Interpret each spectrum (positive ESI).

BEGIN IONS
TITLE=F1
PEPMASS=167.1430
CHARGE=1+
53.0394 2
55.0551 26 C4H7+
57.0707 2
59.0496 1
67.0549 36 C5H7+
69.0704 20 C5H9+ loss of C6H10O
71.0498 35 C4H7O+ loss of C7H12
73.0654 15 C4H9O+ loss of C7H10
73.9314 2
79.0547 19 C6H7+ loss of C5H12O
81.0704 57 C6H9+ loss of C5H10O
83.0862 11 C6H11+ loss of C5H8O
85.0653 2
91.0547 12 C7H7+ loss of C4H12O
92.0900 8
93.0702 45 C7H9+ loss of C4H10O
95.0501 3
95.0858 81 C7H11+ loss of C4H8O
97.0651 7 C6H9O+ loss of C5H10
97.1016 2
105.0702 9 C8H9+ loss of C3H10O
107.0857 100 C8H11+ loss of C3H8O
109.0654 3
109.1014 50 C8H13+ loss of C3H6O
111.0808 9 C7H11O+ loss of C4H8
121.0166 2
121.1011 43 C9H13+ loss of C2H6O
123.0446 2
123.1168 9 C9H15+ loss of C2H4O
149.1324 43 C11H17+ loss of H2O
161.9699 1
167.1423 16 C11H19O+ precursor
END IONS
Likely formula C11H18O ([M+H]+, ion C11H19O+). Energy setting: 27.5.
Ranked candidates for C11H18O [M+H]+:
  2-(4-methylcyclohex-3-en-1-yl)but-3-en-2-ol, C=CC(C)(O)C1CC=C(C)CC1 0.25
  Nopol, CC1(C)C2CC=C(CCO)C1C2 0.05
  none of these 0.70

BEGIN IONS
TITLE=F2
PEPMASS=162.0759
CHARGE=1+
56.0503 18 C3H6N+
57.0343 1 C3H5O+
58.0658 1
61.0291 2
69.0341 1
74.0606 9
84.0449 100 C4H6NO+ loss of C2H6O3
85.0288 5 C4H5O2+ loss of C2H7NO2
89.0392 1
92.0899 2
98.0604 2 C5H8NO+ loss of CH2O2 + H2O
99.0444 1 C5H7O2+ loss of CH5NO2
102.0552 6 C4H8NO2+ from *CCC(N)C(=O)O
103.0393 2 C4H7O3+ loss of C2H5NO
116.0707 34 C5H10NO2+ loss of CH2O2
116.1071 1
120.0655 5
130.0497 15 C5H8NO3+ loss of CH4O
135.0440 2
144.0656 2 C6H10NO3+ loss of H2O
145.0495 4 C6H9O4+ loss of NH3
162.0759 5 C6H12NO4+ precursor
END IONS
[M+H]+ of Glutamic acid gamma methyl ester (C6H11NO4); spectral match. COC(=O)CCC(N)C(=O)O A positional isomer or stereoisomer could give the same spectrum. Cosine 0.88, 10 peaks. Energy setting: 27.5.

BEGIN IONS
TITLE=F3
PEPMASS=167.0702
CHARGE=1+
55.0187 1
55.0550 6 C4H7+
65.0394 2
73.0290 7 C3H5O2+ loss of C6H6O
78.0470 4
79.0548 3
81.0705 2
83.0496 4 C5H7O+ loss of C4H4O2
83.0862 2
91.0546 4
93.0704 3
95.0495 4 C6H7O+ loss of C3H4O2
106.0415 3
107.0859 4
109.0648 1
111.0444 5 C6H7O2+ loss of C3H4O
111.0805 1
119.0492 6 C8H7O+ loss of CH4O2
121.0285 100 C7H5O2+ loss of C2H6O
121.0646 5 C8H9O+ loss of CH2O2
121.1011 2
123.0442 9 C7H7O2+ loss of C2H4O
124.0520 2
139.0269 1
144.0330 2
149.0597 20 C9H9O2+ loss of H2O
151.0394 2
152.0467 1
167.0701 34 C9H11O3+ precursor
END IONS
Ion formula C9H11O3+; adduct and structure open. Class: Organooxygen compounds. Energy setting: 27.5.

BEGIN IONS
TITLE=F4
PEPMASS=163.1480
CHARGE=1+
53.0393 2
55.0186 3
55.0551 14 C4H7+
57.0706 9 C4H9+
67.0549 13 C5H7+ loss of C7H12
69.0341 6
69.0706 20 C5H9+ loss of C7H10
79.0548 41 C6H7+ loss of C6H12
81.0704 59 C6H9+ loss of C6H10
83.0861 2
85.0288 7
89.0603 2
91.0546 23 C7H7+ loss of C5H12
93.0702 76 C7H9+ loss of C5H10
95.0493 11
95.0860 18 C7H11+ loss of C5H8
103.0545 36
105.0701 25 C8H9+ loss of C4H10
107.0495 3
107.0858 100 C8H11+ loss of C4H8
109.0651 16
117.0337 2
117.0698 4
119.0855 19 C9H11+ loss of C3H8
121.0647 3
121.1013 67 C9H13+ loss of C3H6
127.0752 10
130.0774 7
131.0490 28
135.0439 4
135.0804 3
135.1165 13 C10H15+ loss of C2H4
143.0853 2
145.1011 53
148.0874 3
163.1478 50 C12H19+ precursor
END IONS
Ion formula C12H19+; adduct and structure open. Energy setting: 27.5.

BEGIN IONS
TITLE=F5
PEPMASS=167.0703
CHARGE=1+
53.0394 1
66.0472 1
67.0546 1 C5H7+
78.0470 19
79.0548 3 C6H7+ loss of C3H4O3
81.0704 1
84.9599 1
91.0546 1 C7H7+ loss of C2H4O3
92.0876 1
92.0925 1
95.0495 3 C6H7O+ loss of C3H4O2
96.0574 1
105.0336 1 C7H5O+ loss of C2H6O2
106.0415 8 C7H6O+•
107.0490 1 C7H7O+ loss of C2H4O2
107.0860 1
108.0595 1
109.0288 2
121.0166 3
122.0362 2
123.0442 35 C7H7O2+ loss of C2H4O
124.0520 10 C7H8O2+•
134.0361 3
135.0439 1 C8H7O2+ loss of CH4O
137.0597 1
138.0304 1
144.0323 1
151.0390 6 C8H7O3+ loss of CH4
152.0467 5 C8H8O3+•
167.0701 100 C9H11O3+ precursor
END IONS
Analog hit: 4-Allylpyrocatechol | C=CCc1ccc(O)c(O)c1 | [M+H]+ | delta +15.9949 | +O. Likely C9H10O3, observed as [M+H]+. The formula is firmer than the structure. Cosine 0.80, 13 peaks. Energy setting: 27.5.

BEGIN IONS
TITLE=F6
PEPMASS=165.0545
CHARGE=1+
65.0392 2 C5H5+
69.0342 1
91.0546 31 C7H7+ loss of C2H2O3
95.0495 1 C6H7O+ loss of C3H2O2
119.0191 3
119.0492 64 C8H7O+ loss of CH2O2
123.0442 2 C7H7O2+ loss of C2H2O
142.0346 2
147.0439 100 C9H7O2+ loss of H2O
165.0547 2 C9H9O3+ precursor
END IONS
Level 2: p-coumaric acid | C9H8O3 | [M+H]+ | O=C(O)C=Cc1ccc(O)cc1 Could also be 3-hydroxycinnamic acid (O=C(O)C=Cc1cccc(O)c1). (Cinnamic acids and derivatives). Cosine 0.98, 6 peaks. Energy setting: 27.5.

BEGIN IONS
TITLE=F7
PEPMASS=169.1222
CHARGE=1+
55.0187 3
55.0551 17 C4H7+
57.0343 4
57.0707 9 C4H9+
59.0498 11 C3H7O+
65.0395 3
67.0549 74 C5H7+
69.0342 11 C4H5O+
69.0706 15 C5H9+
71.0497 53 C4H7O+ loss of C6H10O
79.0547 26 C6H7+ loss of C4H10O2
81.0704 79 C6H9+ loss of C4H8O2
83.0497 5 C5H7O+ loss of C5H10O
85.0653 58 C5H9O+ loss of C5H8O
91.0546 27 C7H7+ loss of C3H10O2
92.0887 3
93.0702 24 C7H9+ loss of C3H8O2
95.0495 13 C6H7O+ loss of C4H10O
95.0859 15 C7H11+ loss of C3H6O2
97.0649 4 C6H9O+ loss of C4H8O
99.0443 4
105.0701 41 C8H9+ loss of C2H8O2
107.0857 49 C8H11+ loss of C2H6O2
109.0650 30 C7H9O+ loss of C3H8O
109.1015 100 C8H13+ loss of C2H4O2
111.0808 4 C7H11O+ loss of C3H6O
113.0597 26 C6H9O2+ loss of C4H8
121.1016 2
123.0809 4 C8H11O+ loss of C2H6O
123.1167 17 C9H15+ loss of CH2O2
125.0963 13 C8H13O+ loss of C2H4O
131.1417 2
133.1011 41 C10H13+ loss of 2 H2O
151.1118 41 C10H15O+ loss of H2O
169.1225 14 C10H17O2+ precursor
END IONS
Ion formula C10H17O2+; adduct and structure open. Energy setting: 27.5.

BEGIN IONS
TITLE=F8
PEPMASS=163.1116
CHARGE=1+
53.0393 3 C4H5+
55.0185 8 C3H3O+
55.0551 13 C4H7+
57.0705 10 C4H9+
67.0548 14 C5H7+ loss of C6H8O
69.0340 8 C4H5O+ loss of C7H10
69.0704 13 C5H9+ loss of C6H6O
79.0547 50 C6H7+ loss of C5H8O
81.0703 74 C6H9+ loss of C5H6O
83.0859 3
85.0287 5
89.0601 3
91.0546 27 C7H7+ loss of C4H8O
92.0871 3
92.0926 4
93.0702 76 C7H9+ loss of C4H6O
95.0494 19 C6H7O+ loss of C5H8
95.0858 15 C7H11+ loss of C4H4O
103.0544 39 C8H7+ loss of C3H8O
105.0701 34 C8H9+ loss of C3H6O
107.0495 3
107.0857 71 C8H11+ loss of C3H4O
109.0648 19 C7H9O+ loss of C4H6
117.0697 14 C9H9+ loss of C2H6O
119.0856 26 C9H11+ loss of C2H4O
121.0645 11 C8H9O+ loss of C3H6
121.1011 72 C9H13+ loss of C2H2O
127.0751 12
130.0776 11 C10H10+•
131.0490 29
133.0646 2
135.0436 3
135.0802 7 C9H11O+ loss of C2H4
135.1165 15 C10H15+ loss of CO
145.1009 73 C11H13+ loss of H2O
163.1113 100 C11H15O+ precursor
END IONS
Ion formula C11H15O+; adduct and structure open. Energy setting: 27.5.

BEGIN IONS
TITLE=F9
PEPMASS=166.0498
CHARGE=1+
82.0655 1
94.0654 1
109.0522 1
110.0601 4 C6H8NO+ loss of C2O2
120.0197 1
120.0445 1
122.0599 1
138.0547 43 C7H8NO2+ loss of CO
141.0418 2
166.0496 100 C8H8NO3+ precursor
END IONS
Ion formula C8H8NO3+; adduct and structure open. Energy setting: 27.5.

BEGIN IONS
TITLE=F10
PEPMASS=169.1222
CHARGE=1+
55.0186 4
55.0551 16 C4H7+
57.0342 6 C3H5O+
57.0705 10 C4H9+
57.0733 1
59.0498 9 C3H7O+
65.0391 3
67.0549 77 C5H7+
69.0343 12 C4H5O+
69.0705 16 C5H9+
71.0497 53 C4H7O+ loss of C6H10O
79.0547 25 C6H7+ loss of C4H10O2
81.0704 79 C6H9+ loss of C4H8O2
83.0496 4 C5H7O+ loss of C5H10O
85.0653 56 C5H9O+ loss of C5H8O
91.0546 32 C7H7+ loss of C3H10O2
92.0898 8
93.0703 19 C7H9+ loss of C3H8O2
95.0493 12 C6H7O+ loss of C4H10O
95.0860 14 C7H11+ loss of C3H6O2
97.0650 3
99.0444 3
105.0701 42 C8H9+ loss of C2H8O2
107.0858 41 C8H11+ loss of C2H6O2
109.0651 22 C7H9O+ loss of C3H8O
109.1014 100 C8H13+ loss of C2H4O2
111.0806 3
113.0599 16 C6H9O2+ loss of C4H8
123.0802 8 C8H11O+ loss of C2H6O
123.1167 17 C9H15+ loss of CH2O2
125.0959 10 C8H13O+ loss of C2H4O
133.1010 40 C10H13+ loss of 2 H2O
139.1114 2
151.1115 47 C10H15O+ loss of H2O
169.1224 17 C10H17O2+ precursor
END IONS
Ion formula C10H17O2+; adduct and structure open. Energy setting: 27.5.

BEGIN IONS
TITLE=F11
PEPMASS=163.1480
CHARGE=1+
53.0392 3
55.0550 17 C4H7+
57.0342 2
57.0706 10 C4H9+
67.0551 3
69.0343 2
69.0706 38 C5H9+ loss of C7H10
79.0548 14 C6H7+ loss of C6H12
81.0704 8 C6H9+ loss of C6H10
83.0860 13 C6H11+ loss of C6H8
85.0292 2
89.0598 2
91.0546 16 C7H7+ loss of C5H12
93.0702 28 C7H9+ loss of C5H10
95.0492 2
95.0859 8 C7H11+ loss of C5H8
103.0544 18
105.0702 27 C8H9+ loss of C4H10
106.0782 2
107.0858 92 C8H11+ loss of C4H8
108.0936 3
109.0651 2
119.0857 12 C9H11+ loss of C3H8
121.0633 2
121.1013 100 C9H13+ loss of C3H6
123.0807 2
131.0491 18
133.1016 2
135.0442 3
135.1167 23 C10H15+ loss of C2H4
145.1012 2
163.1479 40 C12H19+ precursor
END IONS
Ion formula C12H19+; adduct and structure open. Energy setting: 27.5.

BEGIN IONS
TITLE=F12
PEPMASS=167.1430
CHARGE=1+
55.0551 56 C4H7+
57.0706 12 C4H9+
59.0499 3
67.0549 36 C5H7+
69.0341 5 C4H5O+ loss of C7H14
69.0705 31 C5H9+ loss of C6H10O
71.0498 43 C4H7O+ loss of C7H12
73.0655 15 C4H9O+ loss of C7H10
78.0468 5
79.0548 26 C6H7+ loss of C5H12O
81.0704 66 C6H9+ loss of C5H10O
83.0496 21 C5H7O+ loss of C6H12
83.0862 23 C6H11+ loss of C5H8O
84.9601 5
85.0651 3
91.0546 12 C7H7+ loss of C4H12O
93.0702 47 C7H9+ loss of C4H10O
95.0859 100 C7H11+ loss of C4H8O
97.0648 3
104.0751 3
105.0697 10 C8H9+ loss of C3H10O
106.0417 5
107.0490 3
107.0858 67 C8H11+ loss of C3H8O
109.1014 32 C8H13+ loss of C3H6O
111.0808 7 C7H11O+ loss of C4H8
121.0167 13
121.1011 29 C9H13+ loss of C2H6O
123.0444 13
123.0806 3
123.1170 5 C9H15+ loss of C2H4O
125.0957 6 C8H13O+ loss of C3H6
139.0266 5
149.0957 4
149.1323 34 C11H17+ loss of H2O
167.1433 21 C11H19O+ precursor
END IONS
Likely formula C11H18O ([M+H]+, ion C11H19O+). Energy setting: 27.5.
Ranked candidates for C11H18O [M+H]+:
  2-(4-methylcyclohex-3-en-1-yl)but-3-en-2-ol, C=CC(C)(O)C1CC=C(C)CC1 0.25
  Nopol, CC1(C)C2CC=C(CCO)C1C2 0.05
  none of these 0.70

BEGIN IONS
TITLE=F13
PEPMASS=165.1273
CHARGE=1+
55.0549 5 C4H7+
57.0341 2
57.0706 2
67.0549 10 C5H7+ loss of C6H10O
69.0341 4
69.0705 2
79.0547 6 C6H7+ loss of C5H10O
81.0704 15 C6H9+ loss of C5H8O
91.0546 9 C7H7+ loss of C4H10O
92.0865 1
92.0918 2
93.0703 7 C7H9+ loss of C4H8O
95.0493 4 C6H7O+ loss of C5H10
95.0859 10 C7H11+ loss of C4H6O
105.0701 8 C8H9+ loss of C3H8O
107.0859 6 C8H11+ loss of C3H6O
109.0649 13 C7H9O+ loss of C4H8
109.1011 11 C8H13+ loss of C3H4O
117.0703 1
119.0185 5
119.0491 4
119.0856 21 C9H11+ loss of C2H6O
121.0650 2
121.1013 17 C9H13+ loss of C2H4O
122.0722 8
123.0807 10 C8H11O+ loss of C3H6
123.1165 2
135.0797 2
137.0288 1
137.0959 100 C9H13O+ loss of C2H4
137.1326 1
142.0347 2
147.0441 10
147.1163 5 C11H15+ loss of H2O
150.1037 5
165.1271 35 C11H17O+ precursor
END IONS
Ion formula C11H17O+; adduct and structure open. Energy setting: 27.5.

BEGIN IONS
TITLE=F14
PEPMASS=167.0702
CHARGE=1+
53.0393 1
65.0393 1 C5H5+
66.0470 1
78.0469 15
79.0547 3 C6H7+ loss of C3H4O3
81.0702 1
83.0496 1 C5H7O+ loss of C4H4O2
91.0545 3 C7H7+ loss of C2H4O3
92.0893 2
93.0703 3
95.0495 3 C6H7O+ loss of C3H4O2
96.0569 1
105.0337 1 C7H5O+ loss of C2H6O2
106.0418 8 C7H6O+•
107.0493 2 C7H7O+ loss of C2H4O2
109.0288 1
117.9915 1
121.0162 2
121.0647 2
122.0364 1
123.0441 29 C7H7O2+ loss of C2H4O
124.0519 9 C7H8O2+•
134.0363 1
137.0596 1
151.0388 5 C8H7O3+ loss of CH4
152.0467 5 C8H8O3+•
162.0417 1
167.0701 100 C9H11O3+ precursor
END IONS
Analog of 4-Allylpyrocatechol (C=CCc1ccc(O)c(O)c1); mass difference +15.9949, +O. That gives C9H10O3 ([M+H]+). The scaffold is a hypothesis. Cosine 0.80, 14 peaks. Energy setting: 27.5.

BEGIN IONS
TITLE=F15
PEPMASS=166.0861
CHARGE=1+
79.0546 1 C6H7+ loss of C3H5NO2
93.0702 2 C7H9+ loss of C2H3NO2
103.0544 12 C8H7+ loss of CH5NO2
107.0494 2 C7H7O+ loss of C2H5NO
120.0807 100 C8H10N+ loss of CH2O2
131.0489 2 C9H7O+ loss of H2O + NH3
166.0862 2 C9H12NO2+ precursor
END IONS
Putatively Phenylalanine (C9H11NO2, [M+H]+): NC(Cc1ccccc1)C(=O)O. Belongs to Organic acids and derivatives / Carboxylic acids and derivatives. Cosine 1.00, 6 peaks. Energy setting: 27.5.

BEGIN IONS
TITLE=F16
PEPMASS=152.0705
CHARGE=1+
79.0547 14 C6H7+ loss of C2H3NO2
106.0653 100 C7H8N+ loss of CH2O2
134.0599 26 C8H8NO+ loss of H2O
END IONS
Likely formula C8H9NO2 ([M+H]+, ion C8H10NO2+). Energy setting: 27.5.
Ranked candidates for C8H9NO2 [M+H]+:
  N-Methylanthranilic Acid, CNc1ccccc1C(=O)O 0.30
  2-Amino-3-methylbenzoic acid, Cc1cccc(C(=O)O)c1N 0.08
  Mandelamide, NC(=O)C(O)c1ccccc1 0.06
  none of these 0.56

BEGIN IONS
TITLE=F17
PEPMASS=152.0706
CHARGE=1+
79.0547 15 C6H7+ loss of C2H3NO2
106.0654 100 C7H8N+ loss of CH2O2
134.0599 26 C8H8NO+ loss of H2O
END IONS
Likely formula C8H9NO2 ([M+H]+, ion C8H10NO2+). Energy setting: 27.5.
Ranked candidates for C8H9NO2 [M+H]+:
  N-Methylanthranilic Acid, CNc1ccccc1C(=O)O 0.30
  2-Amino-3-methylbenzoic acid, Cc1cccc(C(=O)O)c1N 0.08
  Mandelamide, NC(=O)C(O)c1ccccc1 0.05
  none of these 0.57

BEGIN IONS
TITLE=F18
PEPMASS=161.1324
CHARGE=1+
55.0551 15 C4H7+
67.0549 6 C5H7+ loss of C7H10
69.0705 10 C5H9+ loss of C7H8
79.0548 14 C6H7+ loss of C6H10
81.0704 18 C6H9+ loss of C6H8
91.0546 35 C7H7+ loss of C5H10
93.0702 15 C7H9+ loss of C5H8
95.0494 2
95.0856 2
103.0545 2
105.0701 90 C8H9+ loss of C4H8
107.0858 6 C8H11+ loss of C4H6
117.0702 8 C9H9+ loss of C3H8
119.0856 100 C9H11+ loss of C3H6
121.1011 4 C9H13+ loss of C3H4
131.0856 12 C10H11+ loss of C2H6
133.1010 40 C10H13+ loss of C2H4
144.0933 1
146.1086 2
159.1163 2
161.1323 63 C12H17+ precursor
END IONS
Ion formula C12H17+; adduct and structure open. Energy setting: 27.5.

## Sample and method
Organism listed for the study: Prunus persica
Acquired on: Q Exactive
Data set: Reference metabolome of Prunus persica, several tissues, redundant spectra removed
